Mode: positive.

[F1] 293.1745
strong (>30%): 219.138 [C14H19O2+] 261.149 [C16H21O3+]
medium (5-30%): 81.070 [C6H9+] 95.086 [C7H11+] 107.086 [C8H11+] 119.086 [C9H11+] 159.117 [C12H15+] 233.154 [C15H21O2+] 275.201 293.175 [C17H25O4+ precursor]
Which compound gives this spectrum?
Composition C17H25O4+; not identified further. Confidence 1.00. It comes off at 10.3 min.

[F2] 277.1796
strong (>30%): 137.060 [C8H9O2+]
medium (5-30%): 81.070 [C6H9+] 95.085 [C7H11+] 111.044 [C6H7O2+] 121.101 [C9H13+] 133.101 147.117 [C11H15+] 161.096 [C11H13O+] 231.175 [C16H23O+] 277.180 [C17H25O3+ precursor]
Which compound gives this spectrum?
Composition C17H25O3+; not identified further. Confidence 1.00. It comes off at 10.7 min.

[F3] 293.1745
strong (>30%): 101.060 [C5H9O2+] 129.055 [C6H9O3+] 233.154 [C15H21O2+] 261.148 [C16H21O3+]
medium (5-30%): 95.085 [C7H11+] 107.086 [C8H11+] 125.023 [C6H5O3+] 191.107 [C12H15O2+] 219.138 [C14H19O2+] 293.175 [C17H25O4+ precursor]
What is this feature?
Ion C17H25O4+, likely [M+H]+ of C17H24O4; structure open. Confidence 0.98. It comes off at 10.6 min.
Candidates for C17H24O4 [M+H]+, with the chance of each: COC(=O)CCCC(=O)c1cc(C(C)C)c(OC)cc1C, p=11% | methyl 5-(4-ethoxy-2,3,6-trimethylphenyl)-5-oxopentanoate, CCOc1cc(C)c(C(=O)CCCC(=O)OC)c(C)c1C, p=6% | not listed, p=83%

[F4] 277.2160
strong (>30%): 277.216 [C18H29O2+ precursor]
medium (5-30%): 95.086 [C7H11+] 105.070 [C8H9+] 107.086 [C8H11+] 119.086 [C9H11+] 121.101 [C9H13+] 133.101 161.133 [C12H17+] 231.210 [C17H27+] 259.206 [C18H27O+]
Best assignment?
Composition C18H29O2+; not identified further. Class: Fatty Acyls. Confidence 1.00. It comes off at 10.9 min.

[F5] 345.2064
strong (>30%): 93.070 [C7H9+] 267.174 [C19H23O+] 313.219 327.196 [C21H27O3+] 345.206 [C21H29O4+ precursor]
medium (5-30%): 95.086 [C7H11+] 183.117 [C14H15+] 197.133 [C15H17+] 239.180 [C18H23+] 313.179 [C20H25O3+]
Which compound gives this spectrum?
Composition C21H29O4+; not identified further. Confidence 1.00. It comes off at 10.5 min.

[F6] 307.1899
strong (>30%): 247.169 [C16H23O2+] 307.190 [C18H27O4+ precursor]
medium (5-30%): 97.065 [C6H9O+] 119.085 [C9H11+] 145.101 [C11H13+] 163.112 [C11H15O+] 191.107 [C12H15O2+] 215.143 [C15H19O+] 275.164 [C17H23O3+] 275.200
Best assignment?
Composition C18H27O4+; not identified further. Confidence 0.95. It comes off at 10.7 min.

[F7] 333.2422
strong (>30%): 137.096 [C9H13O+] 269.190 [C19H25O+] 301.216 [C20H29O2+] 333.242 [C21H33O3+ precursor]
medium (5-30%): 119.086 [C9H11+] 123.080 [C8H11O+] 133.101 159.117 [C12H15+] 227.179 [C17H23+] 251.179 [C19H23+]
Annotation?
Composition C21H33O3+; not identified further. Confidence 1.00. It comes off at 11.0 min.

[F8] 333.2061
strong (>30%): 119.085 [C9H11+] 133.101 145.101 [C11H13+] 171.117 [C13H15+] 173.133 [C13H17+] 185.133 [C14H17+] 273.185 [C18H25O2+] 301.180 [C19H25O3+] 315.195 [C20H27O3+] 333.206 [C20H29O4+ precursor]
Annotation?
Composition C20H29O4+; not identified further. Confidence 1.00. It comes off at 10.1 min.

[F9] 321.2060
strong (>30%): 219.138 [C14H19O2+] 289.179 [C18H25O3+] 303.195 [C19H27O3+] 321.206 [C19H29O4+ precursor]
medium (5-30%): 95.085 [C7H11+] 107.086 [C8H11+] 109.101 [C8H13+] 133.101 159.117 [C12H15+] 191.143 [C13H19O+]
Annotation?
Composition C19H29O4+; not identified further. Confidence 1.00. It comes off at 10.0 min.

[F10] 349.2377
strong (>30%): 81.070 [C6H9+] 95.086 [C7H11+] 107.086 [C8H11+] 109.101 [C8H13+] 119.086 [C9H11+] 133.101 145.101 [C11H13+] 159.117 [C12H15+] 173.133 [C13H17+] 349.238 [C21H33O4+ precursor]
Best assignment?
Composition C21H33O4+; not identified further. Confidence 1.00. It comes off at 10.1 min.

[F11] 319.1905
strong (>30%): 95.086 [C7H11+] 107.086 [C8H11+] 121.101 [C9H13+] 227.143 [C16H19O+] 241.159 [C17H21O+] 259.169 [C17H23O2+] 287.164 [C18H23O3+] 301.179 [C19H25O3+] 301.216 319.190 [C19H27O4+ precursor]
What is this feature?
Composition C19H27O4+; not identified further. Confidence 1.00. It comes off at 10.0 min.

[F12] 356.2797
strong (>30%): 81.070 [C6H9+] 95.086 [C7H11+] 292.227 [C18H30NO2+] 356.280 [C20H38NO4+ precursor]
medium (5-30%): 83.086 [C6H11+] 93.070 [C7H9+] 107.086 [C8H11+] 135.117 [C10H15+] 149.133 [C11H17+] 324.253 [C19H34NO3+]
What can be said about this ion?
Composition C20H38NO4+; not identified further. Confidence 1.00. It comes off at 10.6 min.

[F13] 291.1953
strong (>30%): 249.185 [C16H25O2+] 291.195 [C18H27O3+ precursor]
medium (5-30%): 119.086 [C9H11+] 157.101 [C12H13+] 161.133 [C12H17+] 217.122 [C14H17O2+] 231.138 [C15H19O2+] 231.174 [C16H23O+] 259.169 [C17H23O2+] 273.185 [C18H25O2+]
Which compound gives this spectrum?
Composition C18H27O3+; not identified further. Confidence 1.00. It comes off at 10.1 min.

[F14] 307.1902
strong (>30%): 149.096 [C10H13O+] 219.138 [C14H19O2+] 233.153 [C15H21O2+] 275.164 [C17H23O3+] 275.201 307.191 [C18H27O4+ precursor]
medium (5-30%): 107.086 [C8H11+] 191.107 [C12H15O2+] 201.127 [C14H17O+] 221.117 [C13H17O3+]
Best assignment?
Composition C18H27O4+; not identified further. Confidence 0.99. It comes off at 10.6 min.

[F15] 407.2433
strong (>30%): 301.179 [C19H25O3+] 329.211 [C21H29O3+] 357.206 [C22H29O4+]
medium (5-30%): 95.086 [C7H11+] 107.086 [C8H11+] 157.101 [C12H13+] 231.102 [C14H15O3+] 287.127 339.196 [C22H27O3+] 375.217 [C22H31O5+]
Which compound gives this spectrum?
Ion C23H35O6+, likely [M+H]+ of C23H34O6; structure open. Confidence 0.90. It comes off at 9.9 min.

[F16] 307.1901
strong (>30%): 219.138 [C14H19O2+] 233.154 [C15H21O2+] 247.169 [C16H23O2+] 275.163 [C17H23O3+] 307.189 [C18H27O4+ precursor]
medium (5-30%): 95.086 [C7H11+] 107.086 [C8H11+] 149.096 [C10H13O+] 191.107 [C12H15O2+] 201.127 [C14H17O+]
What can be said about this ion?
Composition C18H27O4+; not identified further. Confidence 1.00. It comes off at 10.5 min.

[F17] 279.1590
strong (>30%): 95.086 [C7H11+] 119.086 [C9H11+] 145.101 [C11H13+] 159.117 [C12H15+] 187.111 [C13H15O+] 205.123 [C13H17O2+] 219.138 [C14H19O2+] 247.133 [C15H19O3+] 247.169 279.160 [C16H23O4+ precursor]
Best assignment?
Ion C16H23O4+, likely [M+H]+ of C16H22O4; structure open. Confidence 0.91. It comes off at 10.0 min.

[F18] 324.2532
strong (>30%): 83.086 [C6H11+] 95.086 [C7H11+] 109.101 [C8H13+] 118.050 [C4H8NO3+] 324.253 [C19H34NO3+ precursor]
medium (5-30%): 81.070 [C6H9+] 123.116 [C9H15+] 137.132 [C10H17+] 200.128 [C10H18NO3+] 242.176 [C13H24NO3+]
Identity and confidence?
Composition C19H34NO3+; not identified further. Confidence 1.00. It comes off at 10.7 min.

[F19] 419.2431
strong (>30%): 107.086 [C8H11+] 109.065 [C7H9O+] 135.080 [C9H11O+] 149.096 [C10H13O+]
medium (5-30%): 81.070 [C6H9+] 95.086 [C7H11+] 123.080 [C8H11O+] 133.101 151.075 [C9H11O2+] 169.086 [C9H13O3+]
What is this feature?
Composition C24H35O6+; not identified further. Confidence 1.00. It comes off at 10.0 min.

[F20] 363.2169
strong (>30%): 95.086 [C7H11+] 107.086 [C8H11+] 109.101 [C8H13+] 119.086 [C9H11+] 145.101 [C11H13+] 253.159 [C18H21O+] 271.169 [C18H23O2+] 285.185 [C19H25O2+] 331.190 [C20H27O4+] 363.217 [C21H31O5+ precursor]
What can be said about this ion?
Ion C21H31O5+, likely [M+H]+ of C21H30O5; structure open. Confidence 0.70. It comes off at 10.0 min.

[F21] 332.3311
strong (>30%): 91.054 [C7H7+] 332.331 [C23H42N+ precursor]
medium (5-30%): 240.269 [C16H34N+]
Best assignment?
Benzyl-dimethyl-tetradecylammonium, CCCCCCCCCCCCCC[N+](C)(C)Cc1ccccc1 or a close isomer (C23H42N, [M]+). Class: Benzene and substituted derivatives. Confidence 0.99. It comes off at 10.5 min.
Candidates for C23H42N [M]+, with the chance of each: Benzyl-dimethyl-tetradecylammonium, CCCCCCCCCCCCCC[N+](C)(C)Cc1ccccc1, p=99% | not listed, p=1%

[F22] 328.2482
strong (>30%): 125.096 [C8H13O+] 141.127 [C9H17O+]
medium (5-30%): 81.070 [C6H9+] 104.071 109.101 [C8H13+] 114.092 123.117 [C9H15+] 151.075 [C9H11O2+] 171.102 [C9H15O3+] 293.247
What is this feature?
Ion C18H34NO4+, likely [M+NH4]+ of C18H30O4; structure open. Confidence 0.91. It comes off at 10.4 min.

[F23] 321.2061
strong (>30%): 155.107 [C9H15O2+] 165.091 [C10H13O2+] 191.143 [C13H19O+] 219.138 [C14H19O2+] 321.206 [C19H29O4+ precursor]
medium (5-30%): 99.044 [C5H7O2+] 119.086 [C9H11+] 175.148 [C13H19+] 263.164 [C16H23O3+] 289.179 [C18H25O3+]
Identity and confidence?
Ion C19H29O4+, likely [M+H]+ of C19H28O4; structure open. Confidence 0.85. It comes off at 10.1 min.

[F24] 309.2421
strong (>30%): 81.070 [C6H9+] 93.070 [C7H9+] 95.085 [C7H11+] 109.101 [C8H13+] 119.086 [C9H11+] 121.101 [C9H13+] 133.101 147.117 [C11H15+] 231.211 277.216
What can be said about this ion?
Level 3: related to the [M+H]+ ion of b-Caryophyllene oxide, C=C1CCC2OC2(C)CCC2C1CC2(C)C, with +C4H8O2 (+88.0524 Da). Likely C19H32O3, observed as [M+H]+. The link is tentative. It comes off at 11.0 min.

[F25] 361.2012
strong (>30%): 109.101 [C8H13+] 121.101 [C9H13+] 145.101 [C11H13+] 159.117 [C12H15+] 161.133 [C12H17+] 173.096 [C12H13O+] 187.112 [C13H15O+] 205.122 [C13H17O2+] 329.174 [C20H25O4+] 361.200 [C21H29O5+ precursor]
Identity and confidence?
Composition C21H29O5+; not identified further. Confidence 1.00. It comes off at 10.0 min.

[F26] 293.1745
strong (>30%): 101.060 [C5H9O2+] 129.054 [C6H9O3+] 191.106 [C12H15O2+] 219.138 [C14H19O2+] 233.154 [C15H21O2+] 261.148 [C16H21O3+] 293.175 [C17H25O4+ precursor]
medium (5-30%): 159.117 [C12H15+] 207.101 [C12H15O3+] 237.185 [C15H25O2+]
Which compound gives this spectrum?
Ion C17H25O4+, likely [M+H]+ of C17H24O4; structure open. Confidence 0.90. It comes off at 10.4 min.
Candidates for C17H24O4 [M+H]+, with the chance of each: COC(=O)CCCC(=O)c1cc(C(C)C)c(OC)cc1C, p=11% | methyl 5-(4-ethoxy-2,3,6-trimethylphenyl)-5-oxopentanoate, CCOc1cc(C)c(C(=O)CCCC(=O)OC)c(C)c1C, p=6% | not listed, p=83%

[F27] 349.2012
strong (>30%): 93.070 [C7H9+] 107.085 [C8H11+] 119.086 [C9H11+] 137.096 [C9H13O+] 145.101 [C11H13+]
medium (5-30%): 105.070 [C8H9+] 109.101 [C8H13+] 121.101 [C9H13+] 133.101 349.200 [C20H29O5+ precursor]
What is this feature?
Composition C20H29O5+; not identified further. Confidence 1.00. It comes off at 10.0 min.

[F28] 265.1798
strong (>30%): 205.159 [C14H21O+] 233.154 [C15H21O2+]
medium (5-30%): 131.085 [C10H11+] 145.101 [C11H13+] 187.148 [C14H19+] 191.107 [C12H15O2+] 205.122 233.118 247.169 [C16H23O2+] 265.180 [C16H25O3+ precursor]
Identity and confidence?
Level 3: related to the [M+H-2H2O]+ ion of a known compound, COC(=O)C1=CC(O)C23OOC1CC2(C)CCC3C(C)C, with +H4 (+4.0313 Da). Ion formula C16H25O3+. The link is tentative. It comes off at 10.0 min.

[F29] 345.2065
strong (>30%): 107.086 [C8H11+] 171.117 [C13H15+] 185.133 [C14H17+] 209.133 [C16H17+] 237.127 267.174 [C19H23O+] 269.153 [C18H21O2+] 295.169 [C20H23O2+] 313.180 [C20H25O3+] 345.205 [C21H29O4+ precursor]
Which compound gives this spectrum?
Composition C21H29O4+; not identified further. Confidence 1.00. It comes off at 10.4 min.

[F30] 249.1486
strong (>30%): 81.070 [C6H9+] 105.070 [C8H9+] 117.070 [C9H9+] 129.070 [C10H9+] 131.085 [C10H11+] 133.065 [C9H9O+] 161.060 [C10H9O2+] 171.117 [C13H15+] 199.112 [C14H15O+] 217.122 [C14H17O2+]
Identity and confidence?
Composition C15H21O3+; not identified further. Confidence 1.00. It comes off at 10.1 min.

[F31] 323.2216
strong (>30%): 81.070 [C6H9+] 95.086 [C7H11+] 107.086 [C8H11+] 119.086 [C9H11+] 121.101 [C9H13+] 123.117 [C9H15+] 139.112 [C9H15O+] 161.132 [C12H17+] 305.212 [C19H29O3+] 323.221 [C19H31O4+ precursor]
What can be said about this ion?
Composition C19H31O4+; not identified further. Confidence 1.00. It comes off at 10.6 min.

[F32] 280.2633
strong (>30%): 81.070 [C6H9+] 93.070 [C7H9+] 95.086 [C7H11+] 107.085 [C8H11+] 109.101 [C8H13+] 121.101 [C9H13+] 133.101 235.206 [C16H27O+] 263.201 263.235
What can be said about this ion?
Composition C18H34NO+; not identified further. Class: Fatty Acyls. Confidence 1.00. It comes off at 11.0 min.

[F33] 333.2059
strong (>30%): 95.086 [C7H11+] 119.086 [C9H11+] 145.101 [C11H13+] 241.159 [C17H21O+] 273.185 [C18H25O2+] 283.169 [C19H23O2+] 287.200 [C19H27O2+] 301.179 [C19H25O3+] 315.195 [C20H27O3+] 333.206 [C20H29O4+ precursor]
Annotation?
Composition C20H29O4+; not identified further. Confidence 1.00. It comes off at 10.0 min.

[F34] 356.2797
strong (>30%): 81.070 [C6H9+] 95.085 [C7H11+] 292.227 [C18H30NO2+] 324.253 [C19H34NO3+] 356.280 [C20H38NO4+ precursor]
medium (5-30%): 83.086 [C6H11+] 93.070 [C7H9+] 107.085 [C8H11+] 121.101 [C9H13+] 156.138 [C9H18NO+]
Annotation?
Composition C20H38NO4+; not identified further. Confidence 1.00. It comes off at 10.8 min.

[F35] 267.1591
strong (>30%): 101.060 [C5H9O2+] 123.080 [C8H11O+] 123.117 [C9H15+] 129.055 [C6H9O3+] 179.143 [C12H19O+] 207.138 [C13H19O2+] 235.133 [C14H19O3+] 267.158 [C15H23O4+ precursor]
medium (5-30%): 165.091 [C10H13O2+] 193.122 [C12H17O2+]
Which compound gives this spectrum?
Composition C15H23O4+; not identified further. Confidence 0.98. It comes off at 10.1 min.

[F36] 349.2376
strong (>30%): 209.117 [C12H17O3+] 349.238 [C21H33O4+ precursor]
medium (5-30%): 95.086 [C7H11+] 119.086 [C9H11+] 121.101 [C9H13+] 133.101 135.080 [C9H11O+] 299.201 [C20H27O2+] 317.211 [C20H29O3+] 331.226 [C21H31O3+]
Identity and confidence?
Composition C21H33O4+; not identified further. Confidence 1.00. It comes off at 10.5 min.

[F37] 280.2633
strong (>30%): 81.070 [C6H9+] 83.086 [C6H11+] 95.085 [C7H11+] 97.101 [C7H13+] 109.101 [C8H13+] 123.117 [C9H15+] 133.101 245.226 [C18H29+] 263.237 [C18H31O+] 280.263 [C18H34NO+ precursor]
Which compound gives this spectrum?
Composition C18H34NO+; not identified further. Class: Fatty Acyls. Confidence 0.99. It comes off at 10.6 min.

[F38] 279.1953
strong (>30%): 219.174 [C15H23O+] 229.159 [C16H21O+] 247.169 [C16H23O2+] 279.196 [C17H27O3+ precursor]
medium (5-30%): 145.101 [C11H13+] 159.117 [C12H15+] 163.112 [C11H15O+] 187.112 201.164 [C15H21+] 219.139
Which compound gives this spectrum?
Composition C17H27O3+; not identified further. Confidence 1.00. It comes off at 10.2 min.

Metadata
Source given for the study: environmental samples
Mass spectrometer: Q Exactive
Run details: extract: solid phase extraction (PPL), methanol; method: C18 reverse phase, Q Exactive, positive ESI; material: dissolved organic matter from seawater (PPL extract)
Study: Lab ETNP 2017 and 2018
